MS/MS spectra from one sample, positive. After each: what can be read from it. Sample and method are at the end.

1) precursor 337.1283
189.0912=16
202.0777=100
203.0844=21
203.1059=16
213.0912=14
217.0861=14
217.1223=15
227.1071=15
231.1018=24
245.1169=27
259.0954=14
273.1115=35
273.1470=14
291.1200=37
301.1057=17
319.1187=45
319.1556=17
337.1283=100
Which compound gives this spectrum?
Composition C17H21O7+; not identified further. It comes off at 236 s.
Fragment ions: m/z 189.0912 C12H13O2+ (loss of C5H8O5); m/z 203.1059 C13H15O2+ (loss of C4H6O5); m/z 213.0912 C14H13O2+ (loss of C3H8O5); m/z 217.0861 C13H13O3+ (loss of C4H8O4); m/z 217.1223 C14H17O2+ (loss of C3H4O5); m/z 227.1071 C15H15O2+ (loss of C2H6O5); m/z 231.1018 C14H15O3+ (loss of C3H6O4); m/z 245.1169 C15H17O3+ (loss of C2H4O4); m/z 273.1115 C16H17O4+ (loss of CH2O2 + H2O); m/z 337.1283 C17H21O7+ precursor

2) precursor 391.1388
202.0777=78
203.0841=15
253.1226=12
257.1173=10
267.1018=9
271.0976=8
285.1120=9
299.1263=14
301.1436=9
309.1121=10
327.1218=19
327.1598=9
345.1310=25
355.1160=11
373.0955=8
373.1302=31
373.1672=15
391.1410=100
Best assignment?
Composition C20H23O8+; not identified further. It comes off at 237 s.
Fragment ions: m/z 253.1226 C17H17O2+ (loss of C3H6O6); m/z 257.1173 C16H17O3+ (loss of C4H6O5); m/z 267.1018 C17H15O3+ (loss of C3H8O5); m/z 285.1120 C17H17O4+ (loss of C3H6O4); m/z 301.1436 C18H21O4+ (loss of C2H2O4); m/z 309.1121 C19H17O4+ (loss of CH6O4); m/z 327.1218 C19H19O5+ (loss of CH2O2 + H2O); m/z 391.1410 C20H23O8+ precursor

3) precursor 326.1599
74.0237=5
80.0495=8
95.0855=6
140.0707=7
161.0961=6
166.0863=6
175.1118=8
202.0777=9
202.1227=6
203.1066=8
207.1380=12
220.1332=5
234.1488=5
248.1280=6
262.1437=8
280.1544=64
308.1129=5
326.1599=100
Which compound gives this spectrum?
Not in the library, but it fragments like 3-Pyrrolidineacetic acid, 2-carboxy-4-[(1Z,3E,5R)-5-carboxy-1-methyl-1,3-hexadien-1-yl]-, (2S,3S,4S)- (CC(=CC=CC(C)C(=O)O)C1CNC(C(=O)O)C1CC(=O)O) offset by +14.0157 = +CH2. Likely C16H23NO6, observed as [M+H]+. Likely change: one more CH2 (methylated form or homolog). The formula is firmer than the structure. It comes off at 227 s.
Fragment ions: m/z 80.0495 C5H6N+; m/z 95.0855 C7H11+; m/z 140.0707 C7H10NO2+ (loss of C9H14O4); m/z 161.0961 C11H13O+ (loss of C5H11NO5); m/z 166.0863 C9H12NO2+ (loss of C7H12O4); m/z 175.1118 C12H15O+ (loss of C4H9NO5); m/z 202.1227 C13H16NO+ (loss of C3H8O5); m/z 203.1066 C13H15O2+ (loss of C3H9NO4); m/z 207.1380 C13H19O2+ (loss of C3H5NO4); m/z 220.1332 C13H18NO2+ (loss of C3H6O4); m/z 234.1488 C14H20NO2+ (loss of C2H4O4); m/z 248.1280 C14H18NO3+ (loss of C2H6O3); m/z 262.1437 C15H20NO3+ (loss of CH2O2 + H2O); m/z 280.1544 C15H22NO4+ (loss of CH2O2); m/z 326.1599 C16H24NO6+ precursor

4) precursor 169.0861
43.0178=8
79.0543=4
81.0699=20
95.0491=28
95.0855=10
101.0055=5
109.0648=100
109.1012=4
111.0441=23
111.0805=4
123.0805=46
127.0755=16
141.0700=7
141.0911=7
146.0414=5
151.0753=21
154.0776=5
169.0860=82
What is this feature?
C9H13O3+; most likely C9H12O3 as [M+H]+. No structure assigned. It comes off at 226 s.
Ranked candidates for C9H12O3 [M+H]+: 0.27 3-methyl-2-(3-oxobutyl)-2H-furan-5-one, CC(=O)CCC1OC(=O)C=C1C; 0.14 3,5-dimethyl-5-(2-oxopropyl)furan-2-one, CC(=O)CC1(C)C=C(C)C(=O)O1; 0.05 CC(=O)CCC1=C(C)COC1=O (in silico); 0.54 something else
Fragment ions: m/z 43.0178 C2H3O+ (loss of C7H10O2); m/z 81.0699 C6H9+ (loss of C3H4O3); m/z 95.0491 C6H7O+ (loss of C3H6O2); m/z 95.0855 C7H11+ (loss of C2H2O3); m/z 109.0648 C7H9O+ (loss of C2H4O2); m/z 111.0441 C6H7O2+ (loss of C3H6O); m/z 127.0755 C7H11O2+ (loss of C2H2O); m/z 141.0911 C8H13O2+ (loss of CO); m/z 151.0753 C9H11O2+ (loss of H2O); m/z 169.0860 C9H13O3+ precursor

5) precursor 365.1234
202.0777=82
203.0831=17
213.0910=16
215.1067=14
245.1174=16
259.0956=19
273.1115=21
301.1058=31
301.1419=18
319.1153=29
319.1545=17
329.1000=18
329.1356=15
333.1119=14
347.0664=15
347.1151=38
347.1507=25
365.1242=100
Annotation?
Composition C18H21O8+; not identified further. It comes off at 227 s.
Fragment ions: m/z 213.0910 C14H13O2+ (loss of C4H8O6); m/z 215.1067 C14H15O2+ (loss of C4H6O6); m/z 245.1174 C15H17O3+ (loss of C3H4O5); m/z 259.0956 C15H15O4+ (loss of C3H6O4); m/z 273.1115 C16H17O4+ (loss of C2H4O4); m/z 365.1242 C18H21O8+ precursor

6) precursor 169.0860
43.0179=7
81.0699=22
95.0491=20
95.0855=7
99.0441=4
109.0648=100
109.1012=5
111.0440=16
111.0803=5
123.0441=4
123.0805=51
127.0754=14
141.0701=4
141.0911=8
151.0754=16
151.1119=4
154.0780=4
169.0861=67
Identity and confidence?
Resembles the [M+H-H2O]+ spectrum of 3-hydroxy-4,6-nonadienoic acid (CCC=CC=CC(O)CC(=O)O, m/z 153.0910); the precursor differs by +O. That gives C9H13O3+. The formula is firmer than the structure. It comes off at 232 s.
Fragment ions: m/z 81.0699 C6H9+ (loss of C3H4O3); m/z 95.0491 C6H7O+ (loss of C3H6O2); m/z 99.0441 C5H7O2+ (loss of C4H6O); m/z 109.0648 C7H9O+ (loss of C2H4O2); m/z 111.0440 C6H7O2+ (loss of C3H6O); m/z 111.0803 C7H11O+ (loss of C2H2O2); m/z 123.0441 C7H7O2+ (loss of C2H6O); m/z 127.0754 C7H11O2+ (loss of C2H2O); m/z 151.0754 C9H11O2+ (loss of H2O); m/z 169.0861 C9H13O3+ precursor

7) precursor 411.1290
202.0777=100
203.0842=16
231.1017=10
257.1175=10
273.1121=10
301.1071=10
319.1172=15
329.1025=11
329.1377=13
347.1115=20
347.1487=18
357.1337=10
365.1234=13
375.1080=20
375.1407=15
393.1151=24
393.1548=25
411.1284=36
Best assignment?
Best ion formula, uncertain: C19H23O10+. It comes off at 229 s.
Fragment ions: m/z 231.1017 C14H15O3+ (loss of C5H8O7); m/z 257.1175 C16H17O3+ (loss of C3H6O7); m/z 273.1121 C16H17O4+ (loss of C3H6O6); m/z 301.1071 C17H17O5+ (loss of C2H6O5); m/z 319.1172 C17H19O6+ (loss of C2H4O4); m/z 329.1025 C18H17O6+ (loss of CH6O4); m/z 347.1115 C18H19O7+ (loss of CH2O2 + H2O); m/z 365.1234 C18H21O8+ (loss of CH2O2); m/z 375.1080 C19H19O8+ (loss of 2 H2O); m/z 411.1284 C19H23O10+ precursor

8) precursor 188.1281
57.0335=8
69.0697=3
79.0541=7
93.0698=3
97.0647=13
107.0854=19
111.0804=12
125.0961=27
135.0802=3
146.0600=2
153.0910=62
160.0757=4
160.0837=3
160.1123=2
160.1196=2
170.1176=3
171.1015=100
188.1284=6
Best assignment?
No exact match. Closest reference: gamma-Octanolactone, CCCCC1CCC(=O)O1 ([M+NH4]+ 160.1332), shifted by +27.9949 (+CO). So [M+NH4]+ of C9H14O3. The link is tentative. It comes off at 237 s.
Fragment ions: m/z 69.0697 C5H9+ (loss of C4H9NO3); m/z 79.0541 C6H7+ (loss of C3H11NO3); m/z 97.0647 C6H9O+ (loss of C3H9NO2); m/z 107.0854 C8H11+ (loss of CH7NO3); m/z 111.0804 C7H11O+ (loss of C2H7NO2); m/z 125.0961 C8H13O+ (loss of CH5NO2); m/z 135.0802 C9H11O+ (loss of 2 H2O + NH3); m/z 153.0910 C9H13O2+ (loss of H2O + NH3); m/z 171.1015 C9H15O3+ (loss of NH3); m/z 188.1284 C9H18NO3+ precursor

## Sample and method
Listed for the study as a whole: Synechococcus, environmental samples
MS platform: Orbitrap Exploris 480
Sample: method: Pos mode, MS2, Orbitrap Exploris 480, C18; material: DOM extract with high algal extract (45 ug)
Data set: DOM Interlab Ring Trial LCMS - Lab 26
Tags: LCMS, DOM, Algal, Interlab
Repository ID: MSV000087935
